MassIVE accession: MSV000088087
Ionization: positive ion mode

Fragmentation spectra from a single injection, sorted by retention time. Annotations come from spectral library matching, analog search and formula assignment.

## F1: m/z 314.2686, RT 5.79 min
weak (up to 10%): 55.0548 [C4H7+]; 85.0648 [C5H9O+]; 149.0236; 159.1170 [C12H15+]; 262.2253
medium (10 to 30%): 57.0703 [C4H9+]; 67.0546 [C5H7+]; 69.0702 [C5H9+]; 83.0856 [C6H11+]; 91.0543 [C7H7+]; 93.0700 [C7H9+]; 107.0856 [C8H11+]; 109.1014 [C8H13+]; 121.1013 [C9H13+]; 123.1171 [C9H15+]; 135.1174 [C10H15+]; 261.2216 [C18H29O+ (loss of 2 H2O + NH3)]; 280.2351; 297.2427 [C18H33O3+ (loss of NH3)]
strong (30 to 70%): 81.0701 [C6H9+]; 95.0855 [C7H11+]
very strong (over 70%): 279.2321 [C18H31O2+ (loss of H2O + NH3)]
Call: Ion formula C18H36NO3+; adduct and structure open. Estimated probability 1.00.

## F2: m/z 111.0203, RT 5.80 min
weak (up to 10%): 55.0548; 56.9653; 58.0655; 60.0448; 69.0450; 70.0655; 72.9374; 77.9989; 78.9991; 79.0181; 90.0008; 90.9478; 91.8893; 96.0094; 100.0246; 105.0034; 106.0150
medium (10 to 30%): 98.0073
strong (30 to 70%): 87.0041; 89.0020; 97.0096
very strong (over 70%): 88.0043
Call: No annotation.

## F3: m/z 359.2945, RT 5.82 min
medium (10 to 30%): 67.0546 [C5H7+]; 83.0857 [C6H11+]; 93.0700 [C7H9+]; 123.1170 [C9H15+]; 133.1015 [C10H13+]; 177.1276 [C12H17O+]; 181.1226 [C11H17O2+]; 249.1847 [C16H25O2+]; 263.2008 [C17H27O2+ (loss of C7H12)]; 323.2733 [C24H35+ (loss of 2 H2O)]; 341.2838 [C24H37O+ (loss of H2O)]
strong (30 to 70%): 107.0857 [C8H11+]; 109.1014 [C8H13+]; 121.1014 [C9H13+]; 163.1482 [C12H19+]; 177.1641 [C13H21+]; 195.1384 [C12H19O2+]
very strong (over 70%): 81.0701 [C6H9+]; 95.0856 [C7H11+]; 135.1171 [C10H15+]; 149.1327 [C11H17+]; 359.2945 [precursor]
Call: Neutral formula C24H40O3 ([M+H-H2O]+); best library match Lithocholic acid, SMILES CC(CCC(=O)O)C1CCC2C3CCC4CC(O)CCC4(C)C3CCC12C. Compound class: Lipids and lipid-like molecules / Steroids and steroid derivatives.

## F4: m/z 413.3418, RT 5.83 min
medium (10 to 30%): 107.0856 [C8H11+]; 121.1014 [C9H13+]; 133.1015 [C10H13+]; 135.1171 [C10H15+]; 145.1015 [C11H13+]; 149.1325 [C11H17+]; 203.1797 [C15H23+]; 377.3197 [C28H41+ (loss of 2 H2O)]
strong (30 to 70%): 69.0702 [C5H9+]; 81.0701 [C6H9+]; 95.0856 [C7H11+]; 111.0806 [C7H11O+]; 123.1170 [C9H15+]; 137.0963 [C9H13O+]; 147.1170 [C11H15+]; 151.0753 [C9H11O2+]; 171.1171 [C13H15+]; 345.2374; 396.3340
very strong (over 70%): 109.1013 [C8H13+]; 119.0858 [C9H11+]; 395.3311 [C28H43O+ (loss of H2O)]
Call: Likely formula C28H44O2 ([M+H]+, ion C28H45O2+). Estimated probability 0.86.

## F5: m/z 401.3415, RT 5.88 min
weak (up to 10%): 69.0703 [C5H9+]; 83.0857 [C6H11+]; 91.0542 [C7H7+]; 97.0649 [C6H9O+]; 105.0700 [C8H9+]; 119.0858 [C9H11+]; 135.1174 [C10H15+]; 149.1325 [C11H17+]; 163.1121 [C11H15O+]; 211.1483 [C16H19+]
medium (10 to 30%): 81.0700 [C6H9+]; 95.0855 [C7H11+]; 107.0857 [C8H11+]; 109.1015 [C8H13+]; 121.1014 [C9H13+]; 133.1014 [C10H13+]; 157.1015 [C12H13+]; 345.2380; 365.3197 [C27H41+ (loss of 2 H2O)]; 384.3341; 401.3420 [precursor]
very strong (over 70%): 383.3309 [C27H43O+ (loss of H2O)]
Call: Ion formula C27H45O2+; adduct and structure open. Estimated probability 1.00.

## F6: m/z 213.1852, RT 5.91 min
medium (10 to 30%): 71.0858 [C5H11+]; 85.1013 [C6H13+]; 109.1014 [C8H13+]; 111.0807 [C7H11O+]; 111.1170 [C8H15+]; 125.0964 [C8H13O+ (loss of C5H12O)]; 139.1122 [C9H15O+ (loss of C4H10O)]
strong (30 to 70%): 55.0548 [C4H7+]; 57.0704 [C4H9+]; 81.0701 [C6H9+]; 83.0857 [C6H11+]; 88.0757; 93.0700 [C7H9+]; 97.0649 [C6H9O+]; 107.0857 [C8H11+]; 121.1014; 135.1171 [C10H15+ (loss of C3H10O2)]; 195.1748 [C13H23O+ (loss of H2O)]
very strong (over 70%): 69.0702 [C5H9+]; 95.0856 [C7H11+]; 97.1012 [C7H13+]; 177.1640 [C13H21+ (loss of 2 H2O)]
Call: Ion formula C13H25O2+; adduct and structure open. Estimated probability 1.00.
Chance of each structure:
  0.04 13-Hydroxytridecanoic acid, O=C(O)CCCCCCCCCCCCO as [M+H-H2O]+
  0.04 delta-Tridecalactone, CCCCCCCCC1CCCC(=O)O1 as [M+H]+
  0.03 8-hydroxytridecanoic acid, CCCCCC(O)CCCCCCC(=O)O as [M+H-H2O]+
  0.89 not listed

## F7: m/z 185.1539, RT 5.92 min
medium (10 to 30%): 57.0704 [C4H9+]; 67.0546 [C5H7+]; 72.0811; 95.0857 [C7H11+ (loss of C4H10O2)]; 97.0649 [C6H9O+ (loss of C5H12O)]; 97.1013 [C7H13+ (loss of C4H8O2)]; 109.1014 [C8H13+ (loss of C3H8O2)]; 111.0807 [C7H11O+ (loss of C4H10O)]; 114.9565; 115.9643; 116.9721; 121.1014 [C9H13+ (loss of C2H8O2)]; 125.0964 [C8H13O+ (loss of C3H8O)]; 167.1432 [C11H19O+ (loss of H2O)]
strong (30 to 70%): 55.0548 [C4H7+]; 81.0700 [C6H9+]; 93.0700 [C7H9+ (loss of C4H12O2)]; 107.0856 [C8H11+ (loss of C3H10O2)]; 117.9799
very strong (over 70%): 69.0702 [C5H9+]; 83.0857 [C6H11+]; 149.1327 [C11H17+ (loss of 2 H2O)]
Call: Ion formula C11H21O2+; adduct and structure open. Estimated probability 1.00.

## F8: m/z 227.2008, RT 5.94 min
medium (10 to 30%): 55.0547 [C4H7+]; 57.0704 [C4H9+]; 71.0858 [C5H11+]; 93.0700 [C7H9+]; 97.0649 [C6H9O+]; 107.0856 [C8H11+]; 111.0806 [C7H11O+]; 121.1014 [C9H13+]; 133.1016; 135.1171; 149.1327 [C11H17+ (loss of C3H10O2)]; 184.0998; 191.1798 [C14H23+ (loss of 2 H2O)]; 193.1592 [C13H21O+ (loss of CH6O)]
strong (30 to 70%): 67.0546 [C5H7+]; 69.0702 [C5H9+]; 81.0701 [C6H9+]; 83.0857 [C6H11+]; 97.1013 [C7H13+]; 109.1014 [C8H13+]; 175.1484 [C13H19+ (loss of CH8O2)]
very strong (over 70%): 95.0856 [C7H11+]
Call: Likely formula C14H26O2 ([M+H]+, ion C14H27O2+). Estimated probability 0.97.

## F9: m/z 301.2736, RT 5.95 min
medium (10 to 30%): 111.0806 [C7H11O+]; 139.1121 [C9H15O+]; 177.1639
strong (30 to 70%): 81.0700 [C6H9+]; 83.0857 [C6H11+]; 85.1013 [C6H13+]; 93.0699 [C7H9+]; 95.0856 [C7H11+]; 97.0649 [C6H9O+]; 97.1012 [C7H13+]; 107.0857 [C8H11+]; 109.1013 [C8H13+]; 121.1013 [C9H13+]; 125.0965 [C8H13O+]; 149.1328 [C11H17+]; 163.1481 [C12H19+]; 247.2423 [C18H31+ (loss of 3 H2O)]; 265.2528 [C18H33O+ (loss of 2 H2O)]
very strong (over 70%): 57.0704 [C4H9+]; 69.0702 [C5H9+]; 71.0858 [C5H11+]; 135.1171 [C10H15+]
Call: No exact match. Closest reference: 16-hydroxypalmitic acid, O=C(O)CCCCCCCCCCCCCCCO ([M+H]+ 273.2424), shifted by +28.0313 (+C2H4). So [M+H]+ of C18H36O3. Most simply C2H4 more (chain two carbons longer, or two methyls), position undetermined.

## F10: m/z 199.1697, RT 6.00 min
medium (10 to 30%): 100.0758; 111.0806 [C7H11O+ (loss of C5H12O)]; 123.0805; 125.0963 [C8H13O+ (loss of C4H10O)]; 128.1437; 135.1172 [C10H15+ (loss of C2H8O2)]
strong (30 to 70%): 55.0547 [C4H7+]; 57.0704 [C4H9+]; 74.0968; 85.0649 [C5H9O+]; 93.0699 [C7H9+]; 95.0856 [C7H11+]; 97.0649 [C6H9O+]; 97.1013 [C7H13+]; 107.0857 [C8H11+ (loss of C4H12O2)]; 121.1015 [C9H13+ (loss of C3H10O2)]; 128.9511
very strong (over 70%): 69.0702 [C5H9+]; 81.0700 [C6H9+]; 83.0857 [C6H11+]; 163.1481 [C12H19+ (loss of 2 H2O)]; 172.0757
Call: Ion formula C12H23O2+; adduct and structure open. Estimated probability 1.00.
Chance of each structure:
  0.30 5-Dodecanolide, CCCCCCCC1CCCC(=O)O1 as [M+H]+
  0.03 3-hydroxylauric acid, CCCCCCCCCC(O)CC(=O)O as [M+H-H2O]+
  0.67 not listed

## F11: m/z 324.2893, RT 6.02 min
medium (10 to 30%): 107.0857 [C8H11+]; 111.1170 [C8H15+]; 139.1122 [C9H15O+]; 177.1641 [C13H21+]
strong (30 to 70%): 62.0605; 69.0702 [C5H9+]; 81.0701 [C6H9+]; 83.0857 [C6H11+]; 85.1013 [C6H13+]; 95.0856 [C7H11+]; 97.1013 [C7H13+]; 109.1014 [C8H13+]; 121.1014 [C9H13+]; 125.0964 [C8H13O+]; 135.1172 [C10H15+]; 149.1327 [C11H17+]; 153.1276 [C10H17O+]; 163.1482 [C12H19+]
very strong (over 70%): 57.0704 [C4H9+]; 71.0859 [C5H11+]; 247.2421 [C18H31+ (loss of C2H7NO2)]; 265.2527 [C18H33O+ (loss of C2H5NO)]
Call: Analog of FA 18:1 amide; mass difference +42.0106, +C2H2O. Ion C20H38NO2+, neutral C20H37NO2. The link is tentative.

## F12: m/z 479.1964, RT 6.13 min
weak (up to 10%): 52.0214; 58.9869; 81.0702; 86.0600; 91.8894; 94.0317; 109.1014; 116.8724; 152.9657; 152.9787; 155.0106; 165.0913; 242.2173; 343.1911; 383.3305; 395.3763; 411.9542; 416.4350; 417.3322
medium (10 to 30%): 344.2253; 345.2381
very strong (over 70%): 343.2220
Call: No annotation.

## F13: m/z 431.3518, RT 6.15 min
weak (up to 10%): 69.0703 [C5H9+]; 81.0701 [C6H9+]; 83.0857 [C6H11+]; 90.9768; 95.0856; 97.1013 [C7H13+]; 109.1014 [C8H13+]; 119.0858 [C9H11+]; 123.1171 [C9H15+]; 135.0809 [C9H11O+]; 158.9643; 165.0913; 177.0913 [C11H13O2+]; 191.1069 [C12H15O2+]; 203.1076 [C13H15O2+]; 205.1229 [C13H17O2+]; 217.1228 [C14H17O2+]; 221.1172 [C13H17O3+]; 226.9515
medium (10 to 30%): 152.0790; 431.3528 [precursor]
very strong (over 70%): 151.0756 [C9H11O2+]
Call: Ion formula C28H47O3+; adduct and structure open. Class: Prenol lipids. Estimated probability 1.00.

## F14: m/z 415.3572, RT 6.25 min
medium (10 to 30%): 69.0702 [C5H9+]; 81.0701 [C6H9+]; 83.0857 [C6H11+]; 97.0650 [C6H9O+]; 107.0857 [C8H11+]; 121.1015 [C9H13+]; 123.1171 [C9H15+]; 133.1015 [C10H13+]; 135.1171 [C10H15+]; 149.1328 [C11H17+]; 289.2527 [C20H33O+]; 380.3393
strong (30 to 70%): 95.0856 [C7H11+]; 109.1014 [C8H13+]; 111.0806 [C7H11O+]; 137.0965 [C9H13O+]; 147.1171 [C11H15+]; 171.1171 [C13H15+]; 379.3361 [C28H43+ (loss of 2 H2O)]; 398.3503
very strong (over 70%): 119.0858 [C9H11+]; 397.3466 [C28H45O+ (loss of H2O)]
Call: Ion formula C28H47O2+; adduct and structure open. Class: Steroids and steroid derivatives. Estimated probability 1.00.

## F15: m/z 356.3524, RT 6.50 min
medium (10 to 30%): 55.0547 [C4H7+]; 67.0546 [C5H7+]; 71.0858 [C5H11+]; 85.1013 [C6H13+]; 97.0649 [C6H9O+]; 109.1012 [C8H13+]; 111.1168 [C8H15+]; 114.0915 [C6H12NO+]; 121.1014 [C9H13+]; 125.0965 [C8H13O+]; 149.1328 [C11H17+]; 303.3044 [C22H39+ (loss of 2 H2O + NH3)]
strong (30 to 70%): 57.0704 [C4H9+]; 69.0703 [C5H9+]; 81.0701 [C6H9+]; 83.0857 [C6H11+]; 95.0855 [C7H11+]; 97.1013 [C7H13+]; 135.1172 [C10H15+]; 321.3156 [C22H41O+ (loss of H2O + NH3)]; 339.3450
very strong (over 70%): 338.3419 [C22H44NO+ (loss of H2O)]
Call: Ion formula C22H46NO2+; adduct and structure open. Estimated probability 0.99.

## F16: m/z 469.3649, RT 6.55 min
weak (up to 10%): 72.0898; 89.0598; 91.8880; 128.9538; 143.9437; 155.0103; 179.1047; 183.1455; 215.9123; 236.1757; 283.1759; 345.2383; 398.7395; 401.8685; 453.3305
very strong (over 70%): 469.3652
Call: Unknown.

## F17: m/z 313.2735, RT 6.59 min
weak (up to 10%): 57.0340 [C3H5O+]; 67.0547 [C5H7+]; 94.9248; 97.0648 [C6H9O+]; 105.1066; 109.1015 [C8H13+]; 121.1015 [C9H13+]; 200.8634; 237.1442; 273.1110; 293.2240
medium (10 to 30%): 69.0703 [C5H9+]; 71.0858 [C5H11+]; 81.0701 [C6H9+]; 83.0858 [C6H11+]; 85.1013 [C6H13+]; 97.1012 [C7H13+]
strong (30 to 70%): 57.0704 [C4H9+]; 95.0856 [C7H11+]
very strong (over 70%): 313.2736 [precursor]
Call: Ion formula C19H37O3+; adduct and structure open. Class: Glycerolipids. Estimated probability 1.00.

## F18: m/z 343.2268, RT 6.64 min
weak (up to 10%): 105.0701 [C8H9+]
medium (10 to 30%): 69.0703; 79.0544 [C6H7+]; 89.0598; 93.0700 [C7H9+]; 96.0889; 107.0495 [C7H7O+]; 107.0857 [C8H11+]; 121.1014 [C9H13+]; 123.1171 [C9H15+]; 133.0652 [C9H9O+]; 135.1171 [C10H15+]; 147.0809 [C10H11O+]; 161.0598 [C10H9O2+]; 191.0704 [C11H11O3+]; 325.2162 [C22H29O2+ (loss of H2O)]; 343.2234 [precursor]
strong (30 to 70%): 67.0546; 109.1014 [C8H13+]
very strong (over 70%): 81.0701 [C6H9+]; 95.0856 [C7H11+]; 151.0393 [C8H7O3+]
Call: Level 3: C22H30O3 | [M+H]+ | 2-Hydroxy-6-[(8Z,11Z)-8,11,14-pentadecatrien-1-yl]benzoic acid or isomer | C=CCC=CCC=CCCCCCCCc1cccc(O)c1C(=O)O Chain, branch and double-bond positions are not determined. Class: Benzenoids / Benzene and substituted derivatives.

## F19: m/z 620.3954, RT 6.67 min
weak (up to 10%): 91.8885; 107.0856; 125.0964 [C8H13O+]; 145.1014; 185.1326; 199.1489; 213.1640; 227.1430; 231.1020 [C14H15O3+]; 245.1535 [C16H21O2+]; 262.1884; 310.2613; 319.2423 [C24H31+]; 320.2446; 338.2559; 374.2772
medium (10 to 30%): 185.0965 [C13H13O+]; 337.2522 [C24H33O+]; 356.2668; 373.2743 [C24H37O3+]
strong (30 to 70%): 309.2578 [C23H33+]
very strong (over 70%): 355.2635 [C24H35O2+]
Call: Likely formula C38H50O6 ([M+NH4]+, ion C38H54NO6+). Class: Steroids and steroid derivatives. Estimated probability 0.92.
Chance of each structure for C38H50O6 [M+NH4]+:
  0.21 COc1ccc2cc(C(C)C(=O)OC3CCC4(C)C(CCC5C4CC(=O)C4(C)C(C(C)CCC(=O)O)CCC54)C3)ccc2c1 (in silico)
  0.79 not listed

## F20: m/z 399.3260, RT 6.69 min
medium (10 to 30%): 57.0704 [C4H9+]; 67.0547 [C5H7+]; 71.0859 [C5H11+]; 93.0700 [C7H9+]; 97.0650 [C6H9O+]; 97.1014 [C7H13+]; 105.0701 [C8H9+]; 107.0857 [C8H11+]; 121.1014 [C9H13+]; 123.1171 [C9H15+]; 135.1174 [C10H15+]; 159.1171 [C12H15+]; 363.3047 [C27H39+ (loss of 2 H2O)]; 382.3185
strong (30 to 70%): 69.0702 [C5H9+]; 81.0701 [C6H9+]; 83.0857 [C6H11+]; 95.0856 [C7H11+]; 109.1014 [C8H13+]; 133.1017 [C10H13+]; 399.3268 [precursor]
very strong (over 70%): 381.3155 [C27H41O+ (loss of H2O)]
Call: Ion formula C27H43O2+; adduct and structure open. Class: Steroids and steroid derivatives. Estimated probability 1.00.
Chance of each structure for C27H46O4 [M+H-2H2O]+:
  0.06 CC(CCCC(C)(C)O)C1CCC2C3CC(=O)C4(O)CC(O)CCC4(C)C3CCC12C
  0.05 CC(CCCC(C)(C)O)C1CCC2C3CC(=O)C4C(O)C(O)CCC4(C)C3CCC12C
  0.89 not listed

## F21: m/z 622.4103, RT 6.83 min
weak (up to 10%): 81.0700 [C6H9+]; 95.0856 [C7H11+]; 107.0857 [C8H11+]; 109.1014 [C8H13+]; 121.1014 [C9H13+]; 133.1016 [C10H13+]; 175.1482 [C13H19+]; 186.0998; 195.1385 [C12H19O2+]; 215.1798 [C16H23+]; 229.1947 [C17H25+]; 321.2576 [C24H33+]
medium (10 to 30%): 135.1171 [C10H15+]; 147.1171 [C11H15+]; 149.1327 [C11H17+]; 161.1325 [C12H17+]; 275.2008 [C18H27O2+]; 339.2682 [C24H35O+]; 358.2824
strong (30 to 70%): 185.0965 [C13H13O+]; 231.1017 [C14H15O3+]
very strong (over 70%): 357.2789 [C24H37O2+]
Call: Likely formula C38H52O6 ([M+NH4]+, ion C38H56NO6+). Class: Steroids and steroid derivatives. Estimated probability 0.94.
Chance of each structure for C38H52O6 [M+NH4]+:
  0.09 COc1ccc2cc(C(C)C(=O)OC3CCC4(C)C(C3)CC(O)C3C4CCC4(C)C(C(C)CCC(=O)O)CCC34)ccc2c1 (in silico)
  0.03 COc1ccc2cc(C(C)C(=O)OC3CCC4(C)C(CCC5C4CC(O)C4(C)C(C(C)CCC(=O)O)CCC54)C3)ccc2c1 (in silico)
  0.88 not listed

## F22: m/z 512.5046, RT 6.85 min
weak (up to 10%): 57.0705; 70.0656 [C4H8N+]; 71.0859 [C5H11+]; 85.1014; 89.0600; 90.9767; 91.8883; 95.0857 [C7H11+]; 133.0866; 197.0803; 204.1223; 211.9015; 228.0930; 274.2740 [C16H36NO2+]; 297.9374
medium (10 to 30%): 88.0759 [C4H10NO+]; 102.0916 [C5H12NO+]; 257.2668; 284.2666
strong (30 to 70%): 512.5051 [precursor]
very strong (over 70%): 256.2634 [C16H34NO+]; 283.2632 [C18H35O2+]
Call: Ion formula C32H66NO3+; adduct and structure open. Estimated probability 0.99.

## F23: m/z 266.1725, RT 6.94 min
weak (up to 10%): 57.0704 [C4H9+]; 67.0547 [C5H7+]; 79.0545 [C6H7+]; 93.0701 [C7H9+]; 97.1013 [C7H13+]; 123.1172 [C9H15+]; 149.1329 [C11H17+]; 158.9645; 183.0923
medium (10 to 30%): 55.0548 [C4H7+]; 69.0703 [C5H9+]; 81.0701 [C6H9+]; 83.0858 [C6H11+]; 90.9767; 95.0856 [C7H11+]; 98.9843; 109.1014 [C8H13+]; 121.1014 [C9H13+]; 135.1174 [C10H15+]; 247.2423; 250.1803
very strong (over 70%): 266.1729 [precursor]
Call: Ion formula C13H25NNaO3+; adduct and structure open. Another ion of the same compound would help confirm this. Estimated probability 0.94.

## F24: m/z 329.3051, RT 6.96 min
medium (10 to 30%): 55.0547 [C4H7+]; 85.1015 [C6H13+]; 163.1483 [C12H19+]
strong (30 to 70%): 57.0704 [C4H9+]; 67.0546 [C5H7+]; 71.0859 [C5H11+]; 83.0856 [C6H11+]; 93.0700 [C7H9+]; 97.0649 [C6H9O+]; 107.0856 [C8H11+]; 109.1013 [C8H13+]; 111.1170 [C8H15+]; 121.1014 [C9H13+]; 149.1326 [C11H17+]; 311.2948 [C20H39O2+ (loss of H2O)]
very strong (over 70%): 69.0702 [C5H9+]; 81.0701 [C6H9+]; 95.0856 [C7H11+]; 97.1012 [C7H13+]; 135.1171 [C10H15+]; 247.2421 [C18H31+ (loss of C2H10O3)]; 265.2526 [C18H33O+ (loss of C2H8O2)]
Call: Likely formula C20H40O3 ([M+H]+, ion C20H41O3+). Class: Fatty Acyls. Estimated probability 0.99.
Chance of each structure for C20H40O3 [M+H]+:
  0.06 ethyl 12-hydroxyoctadecanoate, CCCCCCC(O)CCCCCCCCCCC(=O)OCC
  0.06 ethyl 10-hydroxyoctadecanoate, CCCCCCCCC(O)CCCCCCCCC(=O)OCC
  0.04 ethyl 9-hydroxyoctadecanoate, CCCCCCCCCC(O)CCCCCCCC(=O)OCC
  0.03 ethyl 7-hydroxyoctadecanoate, CCCCCCCCCCCC(O)CCCCCC(=O)OCC
  0.81 not listed

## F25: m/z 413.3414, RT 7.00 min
medium (10 to 30%): 97.0649 [C6H9O+]; 105.0700 [C8H9+]; 107.0856 [C8H11+]; 121.1014 [C9H13+]; 123.1170 [C9H15+]; 133.1015 [C10H13+]; 135.1172 [C10H15+]; 137.0966 [C9H13O+]; 145.1014 [C11H13+]; 147.1170 [C11H15+]; 161.1322 [C12H17+]; 171.1170 [C13H15+]; 173.1328 [C13H17+]; 396.3344
strong (30 to 70%): 69.0702 [C5H9+]; 81.0700 [C6H9+]; 95.0856 [C7H11+]; 345.2379; 395.3309 [C28H43O+ (loss of H2O)]
very strong (over 70%): 109.1014 [C8H13+]; 111.0806 [C7H11O+]; 119.0858 [C9H11+]
Call: Likely formula C28H44O2 ([M+H]+, ion C28H45O2+). Estimated probability 0.86.
